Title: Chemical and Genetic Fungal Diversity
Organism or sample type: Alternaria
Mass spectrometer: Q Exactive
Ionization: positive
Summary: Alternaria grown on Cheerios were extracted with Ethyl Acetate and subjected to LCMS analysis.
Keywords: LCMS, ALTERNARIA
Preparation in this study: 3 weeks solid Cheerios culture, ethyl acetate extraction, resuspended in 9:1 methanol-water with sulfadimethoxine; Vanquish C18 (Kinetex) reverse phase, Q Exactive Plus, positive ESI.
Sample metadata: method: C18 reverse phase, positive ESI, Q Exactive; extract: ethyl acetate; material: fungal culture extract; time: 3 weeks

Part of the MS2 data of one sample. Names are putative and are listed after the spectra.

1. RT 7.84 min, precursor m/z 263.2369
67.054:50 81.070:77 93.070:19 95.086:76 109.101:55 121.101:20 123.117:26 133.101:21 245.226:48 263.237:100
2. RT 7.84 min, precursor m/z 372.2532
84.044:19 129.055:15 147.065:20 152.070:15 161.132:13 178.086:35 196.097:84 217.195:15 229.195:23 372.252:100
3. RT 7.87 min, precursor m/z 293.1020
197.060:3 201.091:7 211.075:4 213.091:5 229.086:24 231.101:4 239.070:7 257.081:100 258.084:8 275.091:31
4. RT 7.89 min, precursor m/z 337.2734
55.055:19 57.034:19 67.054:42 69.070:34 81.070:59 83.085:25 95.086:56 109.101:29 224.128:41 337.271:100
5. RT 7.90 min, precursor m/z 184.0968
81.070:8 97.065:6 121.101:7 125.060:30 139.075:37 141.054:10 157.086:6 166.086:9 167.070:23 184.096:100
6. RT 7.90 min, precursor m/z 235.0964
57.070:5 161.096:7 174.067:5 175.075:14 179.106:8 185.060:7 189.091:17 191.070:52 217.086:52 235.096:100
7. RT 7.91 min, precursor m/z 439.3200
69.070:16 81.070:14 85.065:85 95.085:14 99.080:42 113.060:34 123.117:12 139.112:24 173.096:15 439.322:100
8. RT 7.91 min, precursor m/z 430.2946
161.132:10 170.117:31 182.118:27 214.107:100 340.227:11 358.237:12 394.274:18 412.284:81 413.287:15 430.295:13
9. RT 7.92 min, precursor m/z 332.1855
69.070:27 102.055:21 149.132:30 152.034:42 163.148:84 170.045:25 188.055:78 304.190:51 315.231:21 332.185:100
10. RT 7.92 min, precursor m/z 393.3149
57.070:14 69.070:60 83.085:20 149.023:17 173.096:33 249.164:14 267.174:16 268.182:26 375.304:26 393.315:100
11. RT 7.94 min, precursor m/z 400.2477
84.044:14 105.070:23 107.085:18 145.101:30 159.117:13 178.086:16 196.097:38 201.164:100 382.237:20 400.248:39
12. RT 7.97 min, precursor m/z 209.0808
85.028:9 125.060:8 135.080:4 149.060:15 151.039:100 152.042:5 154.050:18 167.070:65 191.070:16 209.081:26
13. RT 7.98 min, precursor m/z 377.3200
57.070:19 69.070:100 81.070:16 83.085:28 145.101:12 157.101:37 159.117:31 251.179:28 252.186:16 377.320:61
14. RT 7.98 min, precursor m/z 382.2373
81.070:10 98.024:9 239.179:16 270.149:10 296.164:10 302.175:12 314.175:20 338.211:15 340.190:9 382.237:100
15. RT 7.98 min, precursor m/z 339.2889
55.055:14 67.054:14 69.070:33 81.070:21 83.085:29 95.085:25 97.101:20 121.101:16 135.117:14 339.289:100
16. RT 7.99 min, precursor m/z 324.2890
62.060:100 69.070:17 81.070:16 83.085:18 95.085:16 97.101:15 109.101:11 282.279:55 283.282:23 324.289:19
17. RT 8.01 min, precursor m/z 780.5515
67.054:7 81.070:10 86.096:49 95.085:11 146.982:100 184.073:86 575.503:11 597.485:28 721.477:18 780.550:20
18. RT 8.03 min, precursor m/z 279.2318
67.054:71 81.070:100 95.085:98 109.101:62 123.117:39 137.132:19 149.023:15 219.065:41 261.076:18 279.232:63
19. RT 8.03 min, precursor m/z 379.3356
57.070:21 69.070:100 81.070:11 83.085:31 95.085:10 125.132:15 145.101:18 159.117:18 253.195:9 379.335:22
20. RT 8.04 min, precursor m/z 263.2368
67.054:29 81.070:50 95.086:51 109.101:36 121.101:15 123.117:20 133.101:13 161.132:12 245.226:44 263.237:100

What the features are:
1 (263.2369): Composition C18H31O+; not identified further. Likely class: Fatty Acyls.
Peak formulas, by exact mass: m/z 67.054 C5H7+; m/z 81.070 C6H9+; m/z 93.070 C7H9+; m/z 95.086 C7H11+; m/z 109.101 C8H13+; m/z 121.101 C9H13+; m/z 123.117 C9H15+; m/z 133.101 C10H13+; m/z 245.226 C18H29+ (loss of H2O); m/z 263.237 precursor
2 (372.2532): C23H34NO3+; most likely C23H33NO3 as [M+H]+. No structure assigned. Confidence 0.86.
Peak formulas, by exact mass: m/z 84.044 C4H6NO+; m/z 129.055 C6H9O3+; m/z 152.070 C8H10NO2+; m/z 161.132 C12H17+; m/z 178.086 C10H12NO2+; m/z 196.097 C10H14NO3+; m/z 217.195 C16H25+; m/z 229.195 C17H25+; m/z 372.252 precursor
3 (293.1020): Level 2: Altenuene | C15H16O6 | [M+H]+ | c1(OC)cc(O)c2c(c1)C1=CC(O)C(O)CC1(C)OC2=O A positional isomer or stereoisomer could give the same spectrum. Belongs to Organoheterocyclic compounds > Benzopyrans.
Peak formulas, by exact mass: m/z 197.060 C13H9O2+ (loss of C2H8O4); m/z 201.091 C13H13O2+ (loss of C2H4O4); m/z 211.075 C14H11O2+ (loss of CH6O4); m/z 213.091 C14H13O2+ (loss of CH4O4); m/z 229.086 C14H13O3+ (loss of CH2O2 + H2O); m/z 231.101 C14H15O3+ (loss of CH2O3); m/z 239.070 C15H11O3+ (loss of 3 H2O); m/z 257.081 C15H13O4+ (loss of 2 H2O); m/z 275.091 C15H15O5+ (loss of H2O)
4 (337.2734): Composition C21H37O3+; not identified further.
Peak formulas, by exact mass: m/z 55.055 C4H7+; m/z 57.034 C3H5O+; m/z 67.054 C5H7+; m/z 69.070 C5H9+; m/z 81.070 C6H9+; m/z 83.085 C6H11+; m/z 95.086 C7H11+; m/z 109.101 C8H13+; m/z 337.271 precursor
5 (184.0968): C9H14NO3+; most likely C9H13NO3 as [M+H]+. No structure assigned. Confidence 0.93.
Candidates for C9H13NO3 [M+H]+, with the chance of each: 3-Aipta, CC(=O)C1=C(O)C(C(C)C)NC1=O (0.20); not listed (0.80)
Peak formulas, by exact mass: m/z 81.070 C6H9+; m/z 97.065 C6H9O+ (loss of C3H5NO2); m/z 125.060 C7H9O2+ (loss of C2H5NO); m/z 139.075 C8H11O2+ (loss of CH3NO); m/z 141.054 C7H9O3+ (loss of C2H5N); m/z 157.086 C8H13O3+ (loss of HCN); m/z 166.086 C9H12NO2+ (loss of H2O); m/z 167.070 C9H11O3+ (loss of NH3); m/z 184.096 precursor
6 (235.0964): C13H15O4+; most likely C13H14O4 as [M+H]+. No structure assigned.
Peak formulas, by exact mass: m/z 57.070 C4H9+; m/z 161.096 C11H13O+ (loss of C2H2O3); m/z 175.075 C11H11O2+ (loss of C2H4O2); m/z 179.106 C11H15O2+ (loss of C2O2); m/z 185.060 C12H9O2+ (loss of CH6O2); m/z 189.091 C12H13O2+ (loss of CH2O2); m/z 191.070 C11H11O3+ (loss of C2H4O); m/z 217.086 C13H13O3+ (loss of H2O); m/z 235.096 precursor
7 (439.3200): Composition C29H43O3+; not identified further. Confidence 0.99.
Peak formulas, by exact mass: m/z 69.070 C5H9+; m/z 81.070 C6H9+; m/z 85.065 C5H9O+; m/z 95.085 C7H11+; m/z 99.080 C6H11O+; m/z 113.060 C6H9O2+; m/z 123.117 C9H15+; m/z 139.112 C9H15O+; m/z 173.096 C12H13O+; m/z 439.322 precursor
8 (430.2946): [M+H]+ of C26H39NO4; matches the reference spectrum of CCC(C)c1c(O)c(C(=O)C2C3C(C)CC(C)CC3C=CC2C2(C)OC2C)c(O)n1C.
Peak formulas, by exact mass: m/z 161.132 C12H17+; m/z 170.117 C9H16NO2+ (*c1c(O)c(C(C)CC)n(C)c1O); m/z 182.118 C10H16NO2+; m/z 214.107 C10H16NO4+; m/z 340.227 C22H30NO2+ (loss of C4H10O2); m/z 358.237 C22H32NO3+ (*C1C=CC2CC(C)CC(C)C2C1C(=O)c1c(O)c(C(C)CC)n(C)c1O); m/z 394.274 C26H36NO2+ (loss of 2 H2O); m/z 412.284 C26H38NO3+ (loss of H2O); m/z 430.295 precursor
9 (332.1855): Composition C19H26NO4+; not identified further. Confidence 1.00.
Peak formulas, by exact mass: m/z 69.070 C5H9+; m/z 102.055 C4H8NO2+; m/z 149.132 C11H17+; m/z 152.034 C7H6NO3+; m/z 163.148 C12H19+; m/z 170.045 C7H8NO4+; m/z 304.190 C18H26NO3+ (loss of CO); m/z 332.185 precursor
10 (393.3149): Composition C28H41O+; not identified further. Confidence 0.95.
Peak formulas, by exact mass: m/z 57.070 C4H9+; m/z 69.070 C5H9+; m/z 83.085 C6H11+; m/z 173.096 C12H13O+; m/z 249.164 C19H21+; m/z 267.174 C19H23O+; m/z 268.182 C19H24O+•; m/z 375.304 C28H39+ (loss of H2O); m/z 393.315 precursor
11 (400.2477): Formula C24H33NO4, ion [M+H]+. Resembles Altersetin (CC=CC=CC1C=CC2CC(C)CCC2C1(C)C(O)=C1C(=O)C(C(C)O)N=C1O) but not peak for peak; possibly an isomer. The spectrum does not separate it from CC=CC=CC1C=CC2CC(C)CCC2C1(C)C(=O)c1c(O)[nH]c(C(C)O)c1O.
Peak formulas, by exact mass: m/z 84.044 C4H6NO+; m/z 105.070 C8H9+; m/z 107.085 C8H11+; m/z 145.101 C11H13+; m/z 159.117 C12H15+; m/z 178.086 C10H12NO2+; m/z 196.097 C10H14NO3+; m/z 201.164 C15H21+; m/z 382.237 C24H32NO3+ (loss of H2O); m/z 400.248 precursor
12 (209.0808): Composition C11H13O4+; not identified further. Confidence 1.00.
Peak formulas, by exact mass: m/z 85.028 C4H5O2+; m/z 125.060 C7H9O2+ (loss of C4H4O2); m/z 135.080 C9H11O+ (loss of C2H2O3); m/z 149.060 C9H9O2+ (loss of C2H4O2); m/z 151.039 C8H7O3+ (loss of C3H6O); m/z 167.070 C9H11O3+ (loss of C2H2O); m/z 191.070 C11H11O3+ (loss of H2O); m/z 209.081 precursor
13 (377.3200): Composition C28H41+; not identified further. Likely class: Steroids and steroid derivatives.
Peak formulas, by exact mass: m/z 57.070 C4H9+; m/z 69.070 C5H9+; m/z 81.070 C6H9+; m/z 83.085 C6H11+; m/z 145.101 C11H13+; m/z 157.101 C12H13+; m/z 159.117 C12H15+; m/z 251.179 C19H23+; m/z 252.186 C19H24+•; m/z 377.320 precursor
14 (382.2373): Composition C24H32NO3+; not identified further.
Peak formulas, by exact mass: m/z 81.070 C6H9+; m/z 98.024 C4H4NO2+; m/z 239.179 C18H23+; m/z 270.149 C17H20NO2+; m/z 296.164 C19H22NO2+ (loss of C5H10O); m/z 302.175 C18H24NO3+ (loss of C6H8); m/z 314.175 C19H24NO3+ (loss of C5H8); m/z 338.211 C22H28NO2+ (loss of C2H4O); m/z 340.190 C21H26NO3+ (loss of C3H6); m/z 382.237 precursor
15 (339.2889): Composition C21H39O3+; not identified further. Likely class: Glycerolipids. Confidence 1.00.
Peak formulas, by exact mass: m/z 55.055 C4H7+; m/z 67.054 C5H7+; m/z 69.070 C5H9+; m/z 81.070 C6H9+; m/z 83.085 C6H11+; m/z 95.085 C7H11+; m/z 97.101 C7H13+; m/z 121.101 C9H13+; m/z 135.117 C10H15+; m/z 339.289 precursor
16 (324.2890): [M+H]+ of NAE 18:2, C20H37NO2 (rule-based lipid annotation).
Peak formulas, by exact mass: m/z 62.060 C2H8NO+; m/z 69.070 C5H9+; m/z 81.070 C6H9+; m/z 83.085 C6H11+; m/z 95.085 C7H11+; m/z 97.101 C7H13+; m/z 109.101 C8H13+; m/z 282.279 C18H36NO+ (loss of C2H2O); m/z 324.289 precursor
17 (780.5515): C42H80NNaO8P+; most likely C42H80NO8P as [M+Na]+. No structure assigned. Confidence 0.96.
Peak formulas, by exact mass: m/z 67.054 C5H7+; m/z 81.070 C6H9+; m/z 86.096 C5H12N+; m/z 95.085 C7H11+; m/z 146.982 C2H5NaO4P+; m/z 575.503 C37H67O4+; m/z 721.477 C39H71NaO8P+ (loss of C3H9N); m/z 780.550 precursor
18 (279.2318): Composition C18H31O2+; not identified further. Confidence 1.00.
Peak formulas, by exact mass: m/z 67.054 C5H7+; m/z 81.070 C6H9+; m/z 95.085 C7H11+; m/z 109.101 C8H13+; m/z 123.117 C9H15+; m/z 137.132 C10H17+; m/z 279.232 precursor
19 (379.3356): Composition C28H43+; not identified further. Confidence 1.00.
Candidates, with the chance of each: Ergosterol, CC(C)C(C)C=CC(C)C1CCC2C3=CC=C4CC(O)CCC4(C)C3CCC21C as [M+H-H2O]+ (0.26); CC(C)C(C)C=CC(C)C1CCC2C3C(O)C=C4CC(O)CCC4(C)C3CCC12C as [M+H-2H2O]+ (0.08); CC1=C(C=CC2=CCCC3(C)C2CCC3C(C)C=CC(C)C(C)C)CC(O)CC1 as [M+H-H2O]+ (0.04); ergosta-7,22-diene-3beta,6beta-diol, CC(C)C(C)C=CC(C)C1CCC2C3=CC(O)C4CC(O)CCC4(C)C3CCC21C as [M+H-2H2O]+ (0.03); not listed (0.59)
Peak formulas, by exact mass: m/z 57.070 C4H9+; m/z 69.070 C5H9+; m/z 81.070 C6H9+; m/z 83.085 C6H11+; m/z 95.085 C7H11+; m/z 125.132 C9H17+; m/z 145.101 C11H13+; m/z 159.117 C12H15+; m/z 253.195 C19H25+; m/z 379.335 precursor
20 (263.2368): Composition C18H31O+; not identified further. Likely class: Fatty Acyls. Possibly formed in the source.
Peak formulas, by exact mass: m/z 67.054 C5H7+; m/z 81.070 C6H9+; m/z 95.086 C7H11+; m/z 109.101 C8H13+; m/z 121.101 C9H13+; m/z 123.117 C9H15+; m/z 133.101 C10H13+; m/z 161.132 C12H17+; m/z 245.226 C18H29+ (loss of H2O); m/z 263.237 precursor
